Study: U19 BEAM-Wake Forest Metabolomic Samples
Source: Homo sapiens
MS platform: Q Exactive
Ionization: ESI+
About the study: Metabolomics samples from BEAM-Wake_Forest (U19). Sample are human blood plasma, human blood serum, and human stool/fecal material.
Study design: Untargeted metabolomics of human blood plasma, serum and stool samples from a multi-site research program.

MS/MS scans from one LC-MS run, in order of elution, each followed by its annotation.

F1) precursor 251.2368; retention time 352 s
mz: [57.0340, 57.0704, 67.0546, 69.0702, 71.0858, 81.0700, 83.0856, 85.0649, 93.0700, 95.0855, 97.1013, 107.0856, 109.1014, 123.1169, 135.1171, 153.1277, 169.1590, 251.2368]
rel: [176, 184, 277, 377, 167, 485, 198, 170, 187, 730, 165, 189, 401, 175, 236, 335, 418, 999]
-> The ion is C17H31O+. Likely class: Organooxygen compounds. Estimated probability 1.00.
Peak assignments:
  251.2368 C17H31O+ (precursor)
  169.1590 C11H21O+ (loss of C6H10)
  153.1277 C10H17O+ (loss of C7H14)
  135.1171 C10H15+ (loss of C7H16O)
  123.1169 C9H15+ (loss of C8H16O)
  109.1014 C8H13+ (loss of C9H18O)
  107.0856 C8H11+ (loss of C9H20O)
  97.1013 C7H13+ (loss of C10H18O)
  95.0855 C7H11+ (loss of C10H20O)
  93.0700 C7H9+ (loss of C10H22O)
  85.0649 C5H9O+ (loss of C12H22)
  83.0856 C6H11+ (loss of C11H20O)
  81.0700 C6H9+ (loss of C11H22O)
  71.0858 C5H11+ (loss of C12H20O)
  69.0702 C5H9+ (loss of C12H22O)
  67.0546 C5H7+ (loss of C12H24O)
  57.0704 C4H9+ (loss of C13H22O)
  57.0340 C3H5O+ (loss of C14H26)

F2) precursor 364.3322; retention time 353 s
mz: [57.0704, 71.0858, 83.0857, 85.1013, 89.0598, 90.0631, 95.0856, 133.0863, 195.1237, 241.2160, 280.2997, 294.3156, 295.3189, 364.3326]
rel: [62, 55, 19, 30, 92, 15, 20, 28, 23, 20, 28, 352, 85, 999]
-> The ion is C22H42N3O+. Estimated probability 0.90.
Peak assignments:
  364.3326 C22H42N3O+ (precursor)
  294.3156 C20H40N+ (loss of C2H2N2O)
  280.2997 C19H38N+ (loss of C3H4N2O)
  95.0856 C7H11+
  85.1013 C6H13+
  83.0857 C6H11+
  71.0858 C5H11+
  57.0704 C4H9+

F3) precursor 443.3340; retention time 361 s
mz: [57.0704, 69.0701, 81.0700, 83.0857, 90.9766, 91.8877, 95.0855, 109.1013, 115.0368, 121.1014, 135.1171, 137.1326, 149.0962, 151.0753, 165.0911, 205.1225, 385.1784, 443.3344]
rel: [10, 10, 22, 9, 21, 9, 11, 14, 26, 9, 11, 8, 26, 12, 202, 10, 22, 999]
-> C23H48NaO6+; most likely C23H48O6 as [M+Na]+. No structure assigned. This ion alone may not settle the call. Estimated probability 0.92.
Peak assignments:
  443.3344 C23H48NaO6+ (precursor)
  165.0911 C10H13O2+
  151.0753 C9H11O2+
  149.0962 C10H13O+
  137.1326 C10H17+
  135.1171 C10H15+
  121.1014 C9H13+
  115.0368 C3H8NaO3+
  109.1013 C8H13+
  95.0855 C7H11+
  83.0857 C6H11+
  81.0700 C6H9+
  69.0701 C5H9+
  57.0704 C4H9+

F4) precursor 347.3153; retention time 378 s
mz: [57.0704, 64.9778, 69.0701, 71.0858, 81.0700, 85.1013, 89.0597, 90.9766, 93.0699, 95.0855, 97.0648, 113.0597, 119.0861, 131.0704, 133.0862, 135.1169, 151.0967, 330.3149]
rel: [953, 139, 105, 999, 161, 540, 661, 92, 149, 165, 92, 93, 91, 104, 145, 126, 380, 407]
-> C20H43O4+; most likely C20H42O4 as [M+H]+. No structure assigned. Likely class: Organooxygen compounds. Estimated probability 0.94.
Candidates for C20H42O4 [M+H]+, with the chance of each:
  2-[2-(2-tetradecoxyethoxy)ethoxy]ethanol, CCCCCCCCCCCCCCOCCOCCOCCO: 0.52
  not listed: 0.48
Peak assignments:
  151.0967 C6H15O4+ (loss of C14H28)
  135.1169 C10H15+
  131.0704 C6H11O3+
  119.0861 C9H11+
  113.0597 C6H9O2+
  97.0648 C6H9O+
  95.0855 C7H11+
  93.0699 C7H9+
  85.1013 C6H13+
  81.0700 C6H9+
  71.0858 C5H11+
  69.0701 C5H9+
  57.0704 C4H9+

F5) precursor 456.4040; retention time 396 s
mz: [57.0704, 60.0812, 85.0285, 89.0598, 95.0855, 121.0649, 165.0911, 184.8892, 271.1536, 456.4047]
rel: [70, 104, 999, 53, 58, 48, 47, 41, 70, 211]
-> [M+H]+ of CAR 20:0, C27H53NO4 (rule-based lipid annotation).
Peak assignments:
  456.4047 C27H54NO4+ (precursor)
  165.0911 C10H13O2+
  121.0649 C8H9O+
  95.0855 C7H11+
  85.0285 C4H5O2+
  60.0812 C3H10N+
  57.0704 C4H9+
